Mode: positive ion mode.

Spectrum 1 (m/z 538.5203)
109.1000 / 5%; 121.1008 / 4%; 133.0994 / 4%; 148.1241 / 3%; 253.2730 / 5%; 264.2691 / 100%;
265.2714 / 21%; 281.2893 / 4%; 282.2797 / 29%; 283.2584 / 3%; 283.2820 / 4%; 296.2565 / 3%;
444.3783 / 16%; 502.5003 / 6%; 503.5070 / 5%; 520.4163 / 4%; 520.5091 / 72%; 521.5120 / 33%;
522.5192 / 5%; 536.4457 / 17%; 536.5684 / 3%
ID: Lipid: Cer 18:1;O2/16:0 (C34H67NO3, [M+H]+). Eluted at 595 s.
Assigned peaks: m/z 109.1000 C8H13+ | m/z 264.2691 C18H34N+ | m/z 282.2797 C18H36NO+ | m/z 502.5003 C34H64NO+ (2 H2O lost) | m/z 520.5091 C34H66NO2+ (H2O lost)

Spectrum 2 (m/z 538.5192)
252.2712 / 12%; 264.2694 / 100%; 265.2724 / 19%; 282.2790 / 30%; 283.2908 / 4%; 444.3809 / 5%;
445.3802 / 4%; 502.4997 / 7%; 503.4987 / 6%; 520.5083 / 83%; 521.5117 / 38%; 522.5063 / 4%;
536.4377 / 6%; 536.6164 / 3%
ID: Head-group and chain ions give ceramide: Cer 18:1;O2/16:0, C34H67NO3, [M+H]+. Double-bond positions are not determined. Eluted at 594 s.
Assigned peaks: m/z 264.2694 C18H34N+ | m/z 282.2790 C18H36NO+ | m/z 502.4997 C34H64NO+ (2 H2O lost) | m/z 520.5083 C34H66NO2+ (H2O lost)

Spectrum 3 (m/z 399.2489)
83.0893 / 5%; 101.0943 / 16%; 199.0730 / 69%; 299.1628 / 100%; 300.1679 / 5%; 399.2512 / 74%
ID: C18H39O7P, seen as [M+H]+. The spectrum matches Tri(butoxyethyl)phosphate, CCCCOCCOP(=O)(OCCOCCCC)OCCOCCCC (MSI level 2). Ambiguous: CCCCOC(C)OP(=O)(OC(C)OCCCC)OC(C)OCCCC fits too. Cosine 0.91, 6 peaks. Eluted at 543 s.
Assigned peaks: m/z 199.0730 C6H16O5P+ | m/z 299.1628 C12H28O6P+ | m/z 399.2512 precursor

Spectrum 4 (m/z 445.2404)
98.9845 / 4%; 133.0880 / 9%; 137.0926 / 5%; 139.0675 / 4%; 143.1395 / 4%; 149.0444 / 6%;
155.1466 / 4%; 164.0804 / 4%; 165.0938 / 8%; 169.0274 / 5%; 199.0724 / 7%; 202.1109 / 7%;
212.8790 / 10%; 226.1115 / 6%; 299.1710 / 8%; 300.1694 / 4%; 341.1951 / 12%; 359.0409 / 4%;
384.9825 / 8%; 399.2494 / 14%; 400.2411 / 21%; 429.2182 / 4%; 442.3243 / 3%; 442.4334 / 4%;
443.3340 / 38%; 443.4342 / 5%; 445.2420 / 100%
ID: Unassigned. Eluted at 583 s.

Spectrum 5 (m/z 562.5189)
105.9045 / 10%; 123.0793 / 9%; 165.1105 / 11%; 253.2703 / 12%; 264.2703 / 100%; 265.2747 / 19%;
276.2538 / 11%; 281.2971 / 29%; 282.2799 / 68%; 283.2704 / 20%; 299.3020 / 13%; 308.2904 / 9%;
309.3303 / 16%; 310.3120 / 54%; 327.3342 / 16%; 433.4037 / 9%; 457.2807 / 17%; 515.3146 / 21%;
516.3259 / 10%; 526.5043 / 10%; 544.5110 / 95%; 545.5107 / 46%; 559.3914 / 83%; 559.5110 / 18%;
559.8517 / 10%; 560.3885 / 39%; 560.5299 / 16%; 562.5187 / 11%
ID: Fragments are those of a ceramide. Mass fits Cer 18:1;O2/18:2, C36H67NO3, as [M+H]+. Double-bond positions are not determined. Eluted at 572 s.
Assigned peaks: m/z 123.0793 C8H11O+ | m/z 276.2538 C15H34NO3+ | m/z 282.2799 C18H36NO+ | m/z 433.4037 C29H53O2+ | m/z 544.5110 C36H66NO2+ (H2O lost) | m/z 562.5187 precursor

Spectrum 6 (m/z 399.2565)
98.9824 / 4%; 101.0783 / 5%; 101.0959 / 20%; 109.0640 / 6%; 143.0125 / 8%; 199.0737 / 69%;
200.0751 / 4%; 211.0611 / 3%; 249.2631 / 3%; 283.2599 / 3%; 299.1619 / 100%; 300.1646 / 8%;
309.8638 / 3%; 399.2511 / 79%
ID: No annotation. Eluted at 579 s.

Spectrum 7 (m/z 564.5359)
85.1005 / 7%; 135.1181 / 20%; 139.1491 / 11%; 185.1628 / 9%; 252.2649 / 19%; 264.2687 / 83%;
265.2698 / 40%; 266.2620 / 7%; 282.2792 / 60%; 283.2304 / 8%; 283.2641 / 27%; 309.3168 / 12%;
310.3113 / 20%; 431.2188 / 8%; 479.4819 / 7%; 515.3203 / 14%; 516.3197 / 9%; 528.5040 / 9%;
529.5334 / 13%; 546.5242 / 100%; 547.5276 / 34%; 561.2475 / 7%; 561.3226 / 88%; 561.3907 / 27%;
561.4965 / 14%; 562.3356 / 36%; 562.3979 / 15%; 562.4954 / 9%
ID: Lipid: Cer 18:1;O2/18:1 (C36H69NO3, [M+H]+). Eluted at 597 s.
Assigned peaks: m/z 85.1005 C6H13+ | m/z 264.2687 C18H34N+ | m/z 282.2792 C18H36NO+ | m/z 283.2641 C18H35O2+ | m/z 310.3113 C20H40NO+ | m/z 479.4819 C32H63O2+ (C4H7NO lost) | m/z 546.5242 C36H68NO2+ (H2O lost)

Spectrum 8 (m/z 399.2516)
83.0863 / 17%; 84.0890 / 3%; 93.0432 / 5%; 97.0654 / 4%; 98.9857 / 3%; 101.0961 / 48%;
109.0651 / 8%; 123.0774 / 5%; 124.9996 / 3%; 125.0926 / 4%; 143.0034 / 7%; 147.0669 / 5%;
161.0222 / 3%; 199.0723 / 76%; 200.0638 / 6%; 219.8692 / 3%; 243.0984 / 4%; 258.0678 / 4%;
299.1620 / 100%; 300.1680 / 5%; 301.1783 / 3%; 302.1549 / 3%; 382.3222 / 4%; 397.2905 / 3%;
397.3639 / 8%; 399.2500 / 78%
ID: [M+H]+ of C18H39O7P. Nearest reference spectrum Tri(butoxyethyl)phosphate, CCCCOCCOP(=O)(OCCOCCCC)OCCOCCCC; the fit is partial, so an isomer is as likely. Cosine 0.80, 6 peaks. Eluted at 577 s.
Assigned peaks: m/z 83.0863 C6H11+ | m/z 101.0961 C6H13O+ | m/z 124.9996 C2H6O4P+ | m/z 199.0723 C6H16O5P+ | m/z 243.0984 C8H20O6P+ | m/z 299.1620 C12H28O6P+ | m/z 399.2500 precursor

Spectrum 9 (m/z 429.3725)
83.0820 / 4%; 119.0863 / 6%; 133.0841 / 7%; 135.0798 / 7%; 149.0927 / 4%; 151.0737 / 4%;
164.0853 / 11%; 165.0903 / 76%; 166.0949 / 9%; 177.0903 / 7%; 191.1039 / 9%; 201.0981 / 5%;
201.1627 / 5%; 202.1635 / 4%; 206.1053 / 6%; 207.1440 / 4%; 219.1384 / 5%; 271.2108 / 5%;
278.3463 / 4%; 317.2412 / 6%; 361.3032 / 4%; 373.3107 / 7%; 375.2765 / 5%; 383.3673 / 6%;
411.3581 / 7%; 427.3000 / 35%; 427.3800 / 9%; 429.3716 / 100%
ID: Ion formula C29H49O2+; adduct and structure open. Eluted at 548 s.
Assigned peaks: m/z 119.0863 C9H11+ | m/z 135.0798 C9H11O+ | m/z 165.0903 C10H13O2+ | m/z 177.0903 C11H13O2+ | m/z 201.1627 C15H21+ | m/z 219.1384 C14H19O2+ | m/z 373.3107 C25H41O2+ (C4H8 lost) | m/z 383.3673 C28H47+ (CH2O2 lost) | m/z 429.3716 precursor

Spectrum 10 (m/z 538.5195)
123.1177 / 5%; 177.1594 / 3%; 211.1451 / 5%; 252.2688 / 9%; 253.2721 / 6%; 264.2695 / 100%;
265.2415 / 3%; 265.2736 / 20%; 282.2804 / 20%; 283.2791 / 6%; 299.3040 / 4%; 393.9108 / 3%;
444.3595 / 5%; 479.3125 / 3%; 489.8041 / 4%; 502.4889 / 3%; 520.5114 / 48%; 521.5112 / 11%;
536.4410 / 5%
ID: ceramide; Cer 18:1;O2/16:0; C34H67NO3; [M+H]+. Eluted at 592 s.
Assigned peaks: m/z 252.2688 C17H34N+ | m/z 264.2695 C18H34N+ | m/z 282.2804 C18H36NO+

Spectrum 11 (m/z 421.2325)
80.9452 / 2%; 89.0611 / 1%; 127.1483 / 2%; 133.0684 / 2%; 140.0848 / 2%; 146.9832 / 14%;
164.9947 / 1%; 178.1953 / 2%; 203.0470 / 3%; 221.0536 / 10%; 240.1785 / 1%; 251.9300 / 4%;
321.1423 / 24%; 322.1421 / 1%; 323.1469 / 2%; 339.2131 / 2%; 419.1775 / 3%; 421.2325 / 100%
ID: [M+Na]+ of C18H39O7P. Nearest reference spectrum Tri(butoxyethyl)phosphate, CCCCOCCOP(=O)(OCCOCCCC)OCCOCCCC; the fit is partial, so an isomer is as likely. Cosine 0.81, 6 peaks. Eluted at 606 s.
Assigned peaks: m/z 146.9832 C4H4O4P+ | m/z 221.0536 C6H15NaO5P+ | m/z 321.1423 C12H27NaO6P+ | m/z 421.2325 precursor

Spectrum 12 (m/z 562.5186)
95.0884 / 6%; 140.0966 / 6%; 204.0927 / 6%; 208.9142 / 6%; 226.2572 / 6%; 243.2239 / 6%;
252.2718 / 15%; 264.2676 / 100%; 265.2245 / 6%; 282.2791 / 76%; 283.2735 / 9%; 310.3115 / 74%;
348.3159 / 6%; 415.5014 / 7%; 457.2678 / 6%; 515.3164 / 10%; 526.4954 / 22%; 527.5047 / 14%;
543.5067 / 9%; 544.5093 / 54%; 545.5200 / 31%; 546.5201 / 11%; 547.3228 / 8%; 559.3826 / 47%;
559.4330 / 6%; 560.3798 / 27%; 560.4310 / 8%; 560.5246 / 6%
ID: Lipid: Cer 18:1;O2/18:2 (C36H67NO3, [M+H]+). Double-bond positions are not determined. Eluted at 569 s.
Assigned peaks: m/z 264.2676 C18H34N+ | m/z 282.2791 C18H36NO+ | m/z 310.3115 C20H40NO+ | m/z 526.4954 C36H64NO+ (2 H2O lost) | m/z 527.5047 C36H65NO+• | m/z 544.5093 C36H66NO2+ (H2O lost)

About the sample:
Species: Homo sapiens
Mass spectrometer: maXis impact HD
Sample metadata: material: stool (fecal swab); method: reverse-phase C18 LC-MS, maXis Impact HD qTOF; extract: 90% ethanol-water
Dataset: American Gut Phase 1 - Metabolomics
